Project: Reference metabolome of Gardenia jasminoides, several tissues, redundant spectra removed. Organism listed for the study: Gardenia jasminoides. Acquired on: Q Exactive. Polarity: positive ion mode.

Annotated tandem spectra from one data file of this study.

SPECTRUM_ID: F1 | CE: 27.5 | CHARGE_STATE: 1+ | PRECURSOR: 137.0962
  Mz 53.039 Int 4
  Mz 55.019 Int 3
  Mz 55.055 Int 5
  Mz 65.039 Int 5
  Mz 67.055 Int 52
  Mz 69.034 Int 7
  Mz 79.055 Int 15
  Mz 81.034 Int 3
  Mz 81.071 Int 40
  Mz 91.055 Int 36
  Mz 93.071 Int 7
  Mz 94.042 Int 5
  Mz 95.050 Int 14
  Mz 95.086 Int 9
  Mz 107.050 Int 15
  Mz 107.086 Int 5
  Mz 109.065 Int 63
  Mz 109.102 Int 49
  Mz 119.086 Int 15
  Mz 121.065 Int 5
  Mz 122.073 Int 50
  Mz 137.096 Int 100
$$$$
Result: Likely formula C9H12O ([M+H]+, ion C9H13O+).
Fragment ions: 137.096 = precursor; 122.073 = C8H10O+•; 121.065 = C8H9O+; 119.086 = C9H11+; 109.102 = C8H13+; 109.065 = C7H9O+; 107.086 = C8H11+; 107.050 = C7H7O+; 95.086 = C7H11+; 95.050 = C6H7O+; 93.071 = C7H9+; 91.055 = C7H7+; 81.071 = C6H9+; 81.034 = C5H5O+; 79.055 = C6H7+; 69.034 = C4H5O+; 67.055 = C5H7+; 65.039 = C5H5+; 55.055 = C4H7+; 55.019 = C3H3O+; 53.039 = C4H5+
Structure candidates for C9H12O [M+H]+, most likely first: Mesitol, Cc1cc(C)c(O)c(C)c1, p=40%; 2,4,4-trimethylcyclohexa-2,5-dien-1-one, CC1=CC(C)(C)C=CC1=O, p=20%; 2,3,6-Trimethylphenol, Cc1ccc(C)c(O)c1C, p=6%; 3,4,5-trimethylphenol, Cc1cc(O)cc(C)c1C, p=5%; 2,3,5-trimethylphenol, Cc1cc(C)c(C)c(O)c1, p=4%; other, p=25%

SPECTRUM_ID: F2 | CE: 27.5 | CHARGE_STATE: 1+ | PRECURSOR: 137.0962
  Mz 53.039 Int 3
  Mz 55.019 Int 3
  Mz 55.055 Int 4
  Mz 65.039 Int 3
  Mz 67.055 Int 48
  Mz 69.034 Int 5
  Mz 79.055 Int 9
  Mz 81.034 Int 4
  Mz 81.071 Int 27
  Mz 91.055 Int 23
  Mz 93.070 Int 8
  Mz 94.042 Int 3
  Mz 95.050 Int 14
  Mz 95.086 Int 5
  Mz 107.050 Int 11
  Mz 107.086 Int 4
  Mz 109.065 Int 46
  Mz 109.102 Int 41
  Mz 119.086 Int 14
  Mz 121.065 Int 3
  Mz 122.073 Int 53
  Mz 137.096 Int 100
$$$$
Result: Likely formula C9H12O ([M+H]+, ion C9H13O+).
Fragment ions: 137.096 = precursor; 122.073 = C8H10O+•; 121.065 = C8H9O+; 119.086 = C9H11+; 109.102 = C8H13+; 109.065 = C7H9O+; 107.086 = C8H11+; 107.050 = C7H7O+; 95.086 = C7H11+; 95.050 = C6H7O+; 93.070 = C7H9+; 91.055 = C7H7+; 81.071 = C6H9+; 81.034 = C5H5O+; 79.055 = C6H7+; 69.034 = C4H5O+; 67.055 = C5H7+; 65.039 = C5H5+; 55.055 = C4H7+; 55.019 = C3H3O+; 53.039 = C4H5+
Structure candidates for C9H12O [M+H]+, most likely first: Mesitol, Cc1cc(C)c(O)c(C)c1, p=40%; 2,4,4-trimethylcyclohexa-2,5-dien-1-one, CC1=CC(C)(C)C=CC1=O, p=20%; 2,3,6-Trimethylphenol, Cc1ccc(C)c(O)c1C, p=6%; 3,4,5-trimethylphenol, Cc1cc(O)cc(C)c1C, p=5%; 2,3,5-trimethylphenol, Cc1cc(C)c(C)c(O)c1, p=4%; other, p=25%

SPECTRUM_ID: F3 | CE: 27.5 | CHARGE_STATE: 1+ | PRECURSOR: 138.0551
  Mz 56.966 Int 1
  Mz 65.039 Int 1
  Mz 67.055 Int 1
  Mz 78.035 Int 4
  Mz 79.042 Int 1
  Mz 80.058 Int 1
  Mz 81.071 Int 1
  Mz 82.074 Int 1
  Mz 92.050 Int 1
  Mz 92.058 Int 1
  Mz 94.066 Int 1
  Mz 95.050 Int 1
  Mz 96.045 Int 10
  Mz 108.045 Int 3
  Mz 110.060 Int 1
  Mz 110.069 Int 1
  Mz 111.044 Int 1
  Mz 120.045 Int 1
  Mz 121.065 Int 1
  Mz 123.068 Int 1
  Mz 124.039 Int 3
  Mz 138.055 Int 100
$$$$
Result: The ion is C7H8NO2+.
Fragment ions: 138.055 = precursor; 124.039 = C6H6NO2+; 120.045 = C7H6NO+; 111.044 = C6H7O2+; 110.060 = C6H8NO+; 108.045 = C6H6NO+; 96.045 = C5H6NO+; 95.050 = C6H7O+; 94.066 = C6H8N+; 92.050 = C6H6N+; 78.035 = C5H4N+; 67.055 = C5H7+; 65.039 = C5H5+

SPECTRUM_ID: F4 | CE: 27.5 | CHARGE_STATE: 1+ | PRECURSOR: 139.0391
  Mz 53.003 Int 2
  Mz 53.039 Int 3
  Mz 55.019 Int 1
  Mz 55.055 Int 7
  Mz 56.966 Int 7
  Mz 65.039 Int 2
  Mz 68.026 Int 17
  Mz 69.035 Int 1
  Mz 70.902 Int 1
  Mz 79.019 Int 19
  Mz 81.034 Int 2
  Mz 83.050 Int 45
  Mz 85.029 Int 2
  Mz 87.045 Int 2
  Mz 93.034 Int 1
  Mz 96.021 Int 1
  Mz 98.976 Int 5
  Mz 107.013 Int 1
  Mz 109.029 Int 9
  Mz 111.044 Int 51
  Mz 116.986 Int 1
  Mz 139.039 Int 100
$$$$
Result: The ion is C7H7O3+.
Fragment ions: 139.039 = precursor; 111.044 = C6H7O2+; 109.029 = C6H5O2+; 85.029 = C4H5O2+; 83.050 = C5H7O+; 81.034 = C5H5O+; 79.019 = C5H3O+; 65.039 = C5H5+; 55.055 = C4H7+; 53.039 = C4H5+

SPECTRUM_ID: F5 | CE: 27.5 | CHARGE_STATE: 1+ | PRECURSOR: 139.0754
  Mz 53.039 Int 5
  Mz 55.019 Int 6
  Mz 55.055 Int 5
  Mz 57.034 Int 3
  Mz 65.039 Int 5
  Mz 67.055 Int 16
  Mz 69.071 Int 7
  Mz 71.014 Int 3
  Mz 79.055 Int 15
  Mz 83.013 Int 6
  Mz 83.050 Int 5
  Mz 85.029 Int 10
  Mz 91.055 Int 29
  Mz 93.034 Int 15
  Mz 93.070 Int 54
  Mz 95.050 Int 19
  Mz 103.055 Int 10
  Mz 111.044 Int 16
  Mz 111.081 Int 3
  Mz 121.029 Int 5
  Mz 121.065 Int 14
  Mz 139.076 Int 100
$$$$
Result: Likely formula C8H10O2 ([M+H]+, ion C8H11O2+).
Fragment ions: 139.076 = precursor; 121.065 = C8H9O+; 111.081 = C7H11O+; 111.044 = C6H7O2+; 103.055 = C8H7+; 95.050 = C6H7O+; 93.070 = C7H9+; 93.034 = C6H5O+; 91.055 = C7H7+; 85.029 = C4H5O2+; 83.050 = C5H7O+; 83.013 = C4H3O2+; 79.055 = C6H7+; 71.014 = C3H3O2+; 69.071 = C5H9+; 67.055 = C5H7+; 65.039 = C5H5+; 57.034 = C3H5O+; 55.055 = C4H7+; 55.019 = C3H3O+; 53.039 = C4H5+

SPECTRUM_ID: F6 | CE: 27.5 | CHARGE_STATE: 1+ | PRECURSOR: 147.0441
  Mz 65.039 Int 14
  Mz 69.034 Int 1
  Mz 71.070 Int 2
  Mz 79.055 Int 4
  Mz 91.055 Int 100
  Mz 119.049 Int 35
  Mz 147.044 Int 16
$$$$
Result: The ion is C9H7O2+.
Fragment ions: 147.044 = precursor; 119.049 = C8H7O+; 91.055 = C7H7+; 65.039 = C5H5+

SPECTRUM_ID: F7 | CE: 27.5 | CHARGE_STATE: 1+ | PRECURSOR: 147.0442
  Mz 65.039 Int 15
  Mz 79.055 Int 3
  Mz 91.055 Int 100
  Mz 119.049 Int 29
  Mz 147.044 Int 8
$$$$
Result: The ion is C9H7O2+.
Fragment ions: 147.044 = precursor; 119.049 = C8H7O+; 91.055 = C7H7+; 65.039 = C5H5+

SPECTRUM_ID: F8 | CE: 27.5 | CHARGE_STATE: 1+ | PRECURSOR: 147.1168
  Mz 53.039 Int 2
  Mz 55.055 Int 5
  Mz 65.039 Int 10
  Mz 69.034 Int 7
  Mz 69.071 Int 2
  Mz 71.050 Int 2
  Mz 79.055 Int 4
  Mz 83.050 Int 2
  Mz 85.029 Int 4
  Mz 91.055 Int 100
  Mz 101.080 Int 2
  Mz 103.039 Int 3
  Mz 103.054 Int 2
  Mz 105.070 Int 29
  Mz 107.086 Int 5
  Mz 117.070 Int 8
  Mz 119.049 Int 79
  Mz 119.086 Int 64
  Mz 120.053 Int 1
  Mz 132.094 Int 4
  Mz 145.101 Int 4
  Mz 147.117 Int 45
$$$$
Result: The ion is C11H15+.
Fragment ions: 147.117 = precursor; 119.086 = C9H11+; 117.070 = C9H9+; 107.086 = C8H11+; 105.070 = C8H9+; 91.055 = C7H7+; 65.039 = C5H5+; 55.055 = C4H7+

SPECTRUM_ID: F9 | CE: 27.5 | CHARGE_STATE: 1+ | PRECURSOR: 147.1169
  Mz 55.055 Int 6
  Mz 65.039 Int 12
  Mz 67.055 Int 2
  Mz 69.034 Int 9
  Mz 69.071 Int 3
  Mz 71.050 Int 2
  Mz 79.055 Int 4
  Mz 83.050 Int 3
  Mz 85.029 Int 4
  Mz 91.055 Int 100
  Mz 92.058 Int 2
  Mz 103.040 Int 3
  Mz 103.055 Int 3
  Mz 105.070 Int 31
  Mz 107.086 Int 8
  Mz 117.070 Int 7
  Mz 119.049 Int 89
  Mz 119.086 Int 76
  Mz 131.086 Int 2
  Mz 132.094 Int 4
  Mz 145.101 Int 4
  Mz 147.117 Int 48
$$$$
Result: The ion is C11H15+.
Fragment ions: 147.117 = precursor; 119.086 = C9H11+; 117.070 = C9H9+; 107.086 = C8H11+; 105.070 = C8H9+; 91.055 = C7H7+; 65.039 = C5H5+; 55.055 = C4H7+

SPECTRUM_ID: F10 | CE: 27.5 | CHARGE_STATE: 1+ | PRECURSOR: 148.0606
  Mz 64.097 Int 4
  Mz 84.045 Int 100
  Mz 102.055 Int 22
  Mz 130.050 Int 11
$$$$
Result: C5H9NO4, seen as [M+H]+; assigned to glutamic acid, NC(CCC(=O)O)C(=O)O.
Fragment ions: 130.050 = C5H8NO3+; 102.055 = C4H8NO2+; 84.045 = C4H6NO+
Structure candidates for C5H9NO4 [M+H]+, most likely first: glutamic acid, NC(CCC(=O)O)C(=O)O, p=93%; other, p=7%

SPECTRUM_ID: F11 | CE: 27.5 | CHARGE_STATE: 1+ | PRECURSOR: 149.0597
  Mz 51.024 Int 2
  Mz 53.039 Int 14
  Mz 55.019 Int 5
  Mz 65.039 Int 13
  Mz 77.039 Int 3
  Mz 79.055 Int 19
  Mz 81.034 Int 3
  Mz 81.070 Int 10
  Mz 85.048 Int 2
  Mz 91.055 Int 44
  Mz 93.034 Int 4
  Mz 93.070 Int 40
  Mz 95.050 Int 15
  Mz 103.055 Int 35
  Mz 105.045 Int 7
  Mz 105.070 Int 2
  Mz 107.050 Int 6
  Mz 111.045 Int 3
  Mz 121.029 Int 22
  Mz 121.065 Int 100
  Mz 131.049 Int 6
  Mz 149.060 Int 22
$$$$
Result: The ion is C9H9O2+.
Fragment ions: 149.060 = precursor; 131.049 = C9H7O+; 121.065 = C8H9O+; 121.029 = C7H5O2+; 107.050 = C7H7O+; 103.055 = C8H7+; 95.050 = C6H7O+; 93.070 = C7H9+; 91.055 = C7H7+; 79.055 = C6H7+; 65.039 = C5H5+; 55.019 = C3H3O+; 53.039 = C4H5+

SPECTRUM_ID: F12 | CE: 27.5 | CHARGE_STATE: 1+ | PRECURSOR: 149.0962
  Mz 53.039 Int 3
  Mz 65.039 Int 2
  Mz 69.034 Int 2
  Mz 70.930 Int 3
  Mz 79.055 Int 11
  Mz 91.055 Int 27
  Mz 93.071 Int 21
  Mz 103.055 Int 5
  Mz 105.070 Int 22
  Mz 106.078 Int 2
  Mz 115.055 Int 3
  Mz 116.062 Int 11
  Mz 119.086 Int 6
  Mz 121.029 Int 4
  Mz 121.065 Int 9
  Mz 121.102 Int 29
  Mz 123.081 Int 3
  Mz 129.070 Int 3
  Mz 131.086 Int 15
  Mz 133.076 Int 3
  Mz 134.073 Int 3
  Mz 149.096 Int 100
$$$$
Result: The ion is C10H13O+.
Fragment ions: 149.096 = precursor; 134.073 = C9H10O+•; 131.086 = C10H11+; 123.081 = C8H11O+; 121.102 = C9H13+; 121.065 = C8H9O+; 119.086 = C9H11+; 116.062 = C9H8+•; 115.055 = C9H7+; 105.070 = C8H9+; 103.055 = C8H7+; 93.071 = C7H9+; 91.055 = C7H7+; 79.055 = C6H7+; 69.034 = C4H5O+; 65.039 = C5H5+; 53.039 = C4H5+

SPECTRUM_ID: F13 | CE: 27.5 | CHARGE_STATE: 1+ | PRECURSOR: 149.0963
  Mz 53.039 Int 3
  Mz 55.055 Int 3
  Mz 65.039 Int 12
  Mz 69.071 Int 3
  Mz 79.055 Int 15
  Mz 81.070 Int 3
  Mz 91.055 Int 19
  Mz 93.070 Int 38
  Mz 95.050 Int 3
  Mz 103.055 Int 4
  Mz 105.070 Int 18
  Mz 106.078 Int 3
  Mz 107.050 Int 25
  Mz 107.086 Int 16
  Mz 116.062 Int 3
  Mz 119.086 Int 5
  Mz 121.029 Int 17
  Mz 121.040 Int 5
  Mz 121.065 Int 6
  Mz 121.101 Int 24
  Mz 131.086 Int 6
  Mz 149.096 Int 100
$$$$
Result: The ion is C10H13O+.
Fragment ions: 149.096 = precursor; 131.086 = C10H11+; 121.101 = C9H13+; 121.065 = C8H9O+; 119.086 = C9H11+; 107.086 = C8H11+; 107.050 = C7H7O+; 105.070 = C8H9+; 103.055 = C8H7+; 95.050 = C6H7O+; 93.070 = C7H9+; 91.055 = C7H7+; 81.070 = C6H9+; 79.055 = C6H7+; 69.071 = C5H9+; 65.039 = C5H5+; 55.055 = C4H7+; 53.039 = C4H5+

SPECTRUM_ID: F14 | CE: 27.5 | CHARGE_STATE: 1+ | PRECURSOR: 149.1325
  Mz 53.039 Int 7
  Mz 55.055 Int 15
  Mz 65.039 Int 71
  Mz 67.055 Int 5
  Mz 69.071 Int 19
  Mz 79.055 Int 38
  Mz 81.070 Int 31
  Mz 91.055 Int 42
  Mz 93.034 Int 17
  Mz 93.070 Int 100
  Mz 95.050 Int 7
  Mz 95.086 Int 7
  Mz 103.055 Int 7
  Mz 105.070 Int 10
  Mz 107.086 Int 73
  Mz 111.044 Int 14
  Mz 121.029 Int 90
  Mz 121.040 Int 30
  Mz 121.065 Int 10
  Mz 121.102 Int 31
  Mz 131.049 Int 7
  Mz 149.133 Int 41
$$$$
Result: The ion is C11H17+.
Fragment ions: 149.133 = precursor; 121.102 = C9H13+; 107.086 = C8H11+; 105.070 = C8H9+; 95.086 = C7H11+; 93.070 = C7H9+; 91.055 = C7H7+; 81.070 = C6H9+; 79.055 = C6H7+; 69.071 = C5H9+; 67.055 = C5H7+; 65.039 = C5H5+; 55.055 = C4H7+; 53.039 = C4H5+

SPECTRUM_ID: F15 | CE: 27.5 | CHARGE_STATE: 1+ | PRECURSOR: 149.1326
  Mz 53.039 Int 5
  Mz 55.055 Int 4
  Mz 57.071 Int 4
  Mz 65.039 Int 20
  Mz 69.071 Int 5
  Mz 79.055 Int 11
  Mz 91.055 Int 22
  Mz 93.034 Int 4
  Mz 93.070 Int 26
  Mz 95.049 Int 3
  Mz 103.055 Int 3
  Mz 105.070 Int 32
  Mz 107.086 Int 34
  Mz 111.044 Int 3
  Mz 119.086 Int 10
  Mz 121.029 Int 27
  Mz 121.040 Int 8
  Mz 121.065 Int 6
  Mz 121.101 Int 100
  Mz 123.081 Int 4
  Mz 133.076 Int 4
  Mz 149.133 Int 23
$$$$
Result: The ion is C11H17+.
Fragment ions: 149.133 = precursor; 121.101 = C9H13+; 119.086 = C9H11+; 107.086 = C8H11+; 105.070 = C8H9+; 93.070 = C7H9+; 91.055 = C7H7+; 79.055 = C6H7+; 69.071 = C5H9+; 65.039 = C5H5+; 55.055 = C4H7+; 53.039 = C4H5+

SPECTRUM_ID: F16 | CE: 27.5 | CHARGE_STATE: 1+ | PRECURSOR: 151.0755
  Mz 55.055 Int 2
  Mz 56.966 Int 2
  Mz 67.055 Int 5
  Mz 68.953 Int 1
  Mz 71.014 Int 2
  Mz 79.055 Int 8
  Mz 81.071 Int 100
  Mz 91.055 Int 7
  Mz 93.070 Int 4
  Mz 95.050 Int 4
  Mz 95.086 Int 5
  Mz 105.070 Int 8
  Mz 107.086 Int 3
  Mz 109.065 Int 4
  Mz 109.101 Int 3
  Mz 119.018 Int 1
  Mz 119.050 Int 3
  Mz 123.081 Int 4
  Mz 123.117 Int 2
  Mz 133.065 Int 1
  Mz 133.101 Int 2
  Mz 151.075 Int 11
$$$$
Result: The ion is C9H11O2+.
Fragment ions: 151.075 = precursor; 109.065 = C7H9O+; 105.070 = C8H9+; 95.086 = C7H11+; 95.050 = C6H7O+; 91.055 = C7H7+; 81.071 = C6H9+; 79.055 = C6H7+; 67.055 = C5H7+

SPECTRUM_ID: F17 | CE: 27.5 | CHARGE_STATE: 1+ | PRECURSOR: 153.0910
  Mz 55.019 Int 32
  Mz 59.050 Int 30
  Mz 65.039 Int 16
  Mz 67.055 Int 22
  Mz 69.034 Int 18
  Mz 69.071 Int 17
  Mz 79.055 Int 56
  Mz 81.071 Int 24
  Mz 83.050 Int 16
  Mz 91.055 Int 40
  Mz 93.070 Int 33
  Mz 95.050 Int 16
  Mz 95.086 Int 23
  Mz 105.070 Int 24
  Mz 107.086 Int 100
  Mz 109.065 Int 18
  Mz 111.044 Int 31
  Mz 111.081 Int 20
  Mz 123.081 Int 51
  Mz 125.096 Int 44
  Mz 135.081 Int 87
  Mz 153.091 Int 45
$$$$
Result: The ion is C9H13O2+.
Fragment ions: 153.091 = precursor; 135.081 = C9H11O+; 125.096 = C8H13O+; 123.081 = C8H11O+; 111.081 = C7H11O+; 111.044 = C6H7O2+; 109.065 = C7H9O+; 107.086 = C8H11+; 105.070 = C8H9+; 95.086 = C7H11+; 95.050 = C6H7O+; 93.070 = C7H9+; 91.055 = C7H7+; 83.050 = C5H7O+; 81.071 = C6H9+; 79.055 = C6H7+; 69.071 = C5H9+; 69.034 = C4H5O+; 67.055 = C5H7+; 65.039 = C5H5+; 59.050 = C3H7O+; 55.019 = C3H3O+

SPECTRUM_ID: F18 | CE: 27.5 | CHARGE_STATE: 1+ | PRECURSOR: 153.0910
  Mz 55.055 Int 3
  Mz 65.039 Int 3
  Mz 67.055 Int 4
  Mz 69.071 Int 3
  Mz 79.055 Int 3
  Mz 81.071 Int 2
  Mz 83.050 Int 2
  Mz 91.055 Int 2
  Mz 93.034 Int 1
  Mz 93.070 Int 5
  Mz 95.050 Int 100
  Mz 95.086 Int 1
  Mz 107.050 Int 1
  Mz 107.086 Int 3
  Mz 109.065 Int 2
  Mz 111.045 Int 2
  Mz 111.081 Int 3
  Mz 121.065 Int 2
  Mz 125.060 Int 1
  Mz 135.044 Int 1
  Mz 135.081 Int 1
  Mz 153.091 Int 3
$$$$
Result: The ion is C9H13O2+.
Fragment ions: 153.091 = precursor; 95.050 = C6H7O+; 93.070 = C7H9+; 67.055 = C5H7+

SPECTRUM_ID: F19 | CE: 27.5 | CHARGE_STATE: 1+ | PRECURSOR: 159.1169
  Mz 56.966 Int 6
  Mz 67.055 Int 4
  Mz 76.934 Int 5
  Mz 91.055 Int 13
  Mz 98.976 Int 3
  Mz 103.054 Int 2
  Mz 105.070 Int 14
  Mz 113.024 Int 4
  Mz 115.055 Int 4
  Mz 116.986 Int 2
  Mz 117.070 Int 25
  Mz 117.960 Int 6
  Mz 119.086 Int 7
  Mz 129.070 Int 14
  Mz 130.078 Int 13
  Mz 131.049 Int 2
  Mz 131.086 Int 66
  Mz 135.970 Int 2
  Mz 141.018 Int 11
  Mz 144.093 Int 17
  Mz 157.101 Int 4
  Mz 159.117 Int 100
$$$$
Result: The ion is C12H15+.
Fragment ions: 159.117 = precursor; 144.093 = C11H12+•; 131.086 = C10H11+; 130.078 = C10H10+•; 129.070 = C10H9+; 119.086 = C9H11+; 117.070 = C9H9+; 115.055 = C9H7+; 105.070 = C8H9+; 91.055 = C7H7+; 67.055 = C5H7+

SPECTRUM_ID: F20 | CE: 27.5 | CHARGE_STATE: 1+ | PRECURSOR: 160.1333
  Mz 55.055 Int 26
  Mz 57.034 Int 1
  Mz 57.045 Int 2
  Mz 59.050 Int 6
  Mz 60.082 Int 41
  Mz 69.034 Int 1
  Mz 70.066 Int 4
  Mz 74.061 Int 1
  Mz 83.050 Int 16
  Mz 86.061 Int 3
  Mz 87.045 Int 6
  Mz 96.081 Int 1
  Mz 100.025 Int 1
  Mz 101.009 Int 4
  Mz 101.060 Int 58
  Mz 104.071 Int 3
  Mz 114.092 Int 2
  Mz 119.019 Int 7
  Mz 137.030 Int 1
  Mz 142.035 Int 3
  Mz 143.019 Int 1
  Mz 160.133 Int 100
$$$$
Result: The ion is C8H18NO2+.
Fragment ions: 160.133 = precursor; 104.071 = C4H10NO2+; 101.060 = C5H9O2+; 87.045 = C4H7O2+; 86.061 = C4H8NO+; 83.050 = C5H7O+; 70.066 = C4H8N+; 60.082 = C3H10N+; 59.050 = C3H7O+; 55.055 = C4H7+

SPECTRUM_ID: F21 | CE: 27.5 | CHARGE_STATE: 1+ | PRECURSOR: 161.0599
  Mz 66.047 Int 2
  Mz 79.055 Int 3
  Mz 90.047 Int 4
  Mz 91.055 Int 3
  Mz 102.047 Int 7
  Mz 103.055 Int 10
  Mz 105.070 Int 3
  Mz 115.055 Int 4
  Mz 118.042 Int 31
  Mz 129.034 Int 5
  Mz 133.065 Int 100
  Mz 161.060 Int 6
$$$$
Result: [M+H-H2O]+, C10H10O3, COc1ccc(C=CC(=O)O)cc1, 4-Methoxycinnamic acid [level 2].
Fragment ions: 161.060 = precursor; 133.065 = C9H9O+; 118.042 = C8H6O+•; 115.055 = C9H7+; 105.070 = C8H9+; 103.055 = C8H7+; 91.055 = C7H7+; 79.055 = C6H7+

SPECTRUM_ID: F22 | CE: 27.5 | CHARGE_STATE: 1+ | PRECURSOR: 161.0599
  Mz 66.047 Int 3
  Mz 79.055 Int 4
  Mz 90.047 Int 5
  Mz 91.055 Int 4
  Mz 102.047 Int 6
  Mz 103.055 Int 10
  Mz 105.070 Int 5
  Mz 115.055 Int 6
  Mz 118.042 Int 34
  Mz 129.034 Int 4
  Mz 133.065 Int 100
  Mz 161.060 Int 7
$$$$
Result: [M+H-H2O]+, C10H10O3, COc1ccc(C=CC(=O)O)cc1, 4-Methoxycinnamic acid [level 2].
Fragment ions: 161.060 = precursor; 133.065 = C9H9O+; 118.042 = C8H6O+•; 115.055 = C9H7+; 105.070 = C8H9+; 103.055 = C8H7+; 91.055 = C7H7+; 79.055 = C6H7+

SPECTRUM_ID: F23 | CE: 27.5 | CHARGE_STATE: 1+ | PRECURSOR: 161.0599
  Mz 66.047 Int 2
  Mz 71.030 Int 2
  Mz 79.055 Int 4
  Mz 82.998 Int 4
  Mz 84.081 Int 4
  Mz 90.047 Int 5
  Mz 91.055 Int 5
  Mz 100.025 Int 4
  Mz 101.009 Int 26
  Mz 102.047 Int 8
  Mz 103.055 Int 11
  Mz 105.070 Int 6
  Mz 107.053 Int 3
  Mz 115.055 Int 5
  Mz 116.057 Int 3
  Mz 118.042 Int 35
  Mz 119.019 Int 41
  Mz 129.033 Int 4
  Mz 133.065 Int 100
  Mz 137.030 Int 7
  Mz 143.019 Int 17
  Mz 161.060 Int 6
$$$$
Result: Likely formula C10H8O2 ([M+H]+, ion C10H9O2+).
Fragment ions: 161.060 = precursor; 133.065 = C9H9O+; 129.033 = C9H5O+; 118.042 = C8H6O+•; 115.055 = C9H7+; 105.070 = C8H9+; 103.055 = C8H7+; 91.055 = C7H7+

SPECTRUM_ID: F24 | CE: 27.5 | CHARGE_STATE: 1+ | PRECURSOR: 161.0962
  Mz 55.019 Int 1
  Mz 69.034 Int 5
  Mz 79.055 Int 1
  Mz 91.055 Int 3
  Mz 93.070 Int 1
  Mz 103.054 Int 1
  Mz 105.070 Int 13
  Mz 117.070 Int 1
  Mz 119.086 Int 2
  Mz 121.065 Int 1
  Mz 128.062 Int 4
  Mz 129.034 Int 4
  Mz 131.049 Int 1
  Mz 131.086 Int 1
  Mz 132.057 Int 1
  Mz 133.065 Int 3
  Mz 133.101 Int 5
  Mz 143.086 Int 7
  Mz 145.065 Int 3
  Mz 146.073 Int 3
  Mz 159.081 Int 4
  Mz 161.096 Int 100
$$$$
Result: The ion is C11H13O+.
Fragment ions: 161.096 = precursor; 146.073 = C10H10O+•; 145.065 = C10H9O+; 143.086 = C11H11+; 133.101 = C10H13+; 133.065 = C9H9O+; 131.086 = C10H11+; 131.049 = C9H7O+; 128.062 = C10H8+•; 121.065 = C8H9O+; 119.086 = C9H11+; 117.070 = C9H9+; 105.070 = C8H9+; 103.054 = C8H7+; 93.070 = C7H9+; 91.055 = C7H7+; 79.055 = C6H7+; 69.034 = C4H5O+; 55.019 = C3H3O+

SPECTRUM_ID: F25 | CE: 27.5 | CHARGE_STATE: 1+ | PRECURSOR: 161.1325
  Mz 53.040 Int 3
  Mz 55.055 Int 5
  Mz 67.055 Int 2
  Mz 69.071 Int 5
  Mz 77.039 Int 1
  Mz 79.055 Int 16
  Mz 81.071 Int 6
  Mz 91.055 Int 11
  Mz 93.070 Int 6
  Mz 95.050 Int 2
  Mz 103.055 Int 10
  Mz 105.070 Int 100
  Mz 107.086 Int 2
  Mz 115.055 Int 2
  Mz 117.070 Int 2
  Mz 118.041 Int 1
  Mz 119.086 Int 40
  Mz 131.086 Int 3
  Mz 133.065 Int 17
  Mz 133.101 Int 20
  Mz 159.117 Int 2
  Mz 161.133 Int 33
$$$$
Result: The ion is C12H17+.
Fragment ions: 161.133 = precursor; 133.101 = C10H13+; 119.086 = C9H11+; 105.070 = C8H9+; 103.055 = C8H7+; 93.070 = C7H9+; 91.055 = C7H7+; 81.071 = C6H9+; 79.055 = C6H7+; 69.071 = C5H9+; 55.055 = C4H7+
Structure candidates for C12H18O [M+H-H2O]+, most likely first: 1-ethenyl-2-methyl-5-prop-1-en-2-ylcyclohex-2-en-1-ol, C=CC1(O)CC(C(=C)C)CC=C1C, p=13%; CC1(C)C2CC=C(C3(O)CC3)C1C2, p=7%; 3-(6,6-dimethyl-2-bicyclo[3.1.1]hept-2-enyl)prop-2-en-1-ol, CC1(C)C2CC=C(C=CCO)C1C2, p=4%; 4,7-dimethyl-2,3,4,4a,5,6-hexahydronaphthalen-2-ol, CC1=CC2=CC(O)CC(C)C2CC1, p=3%; other, p=73%
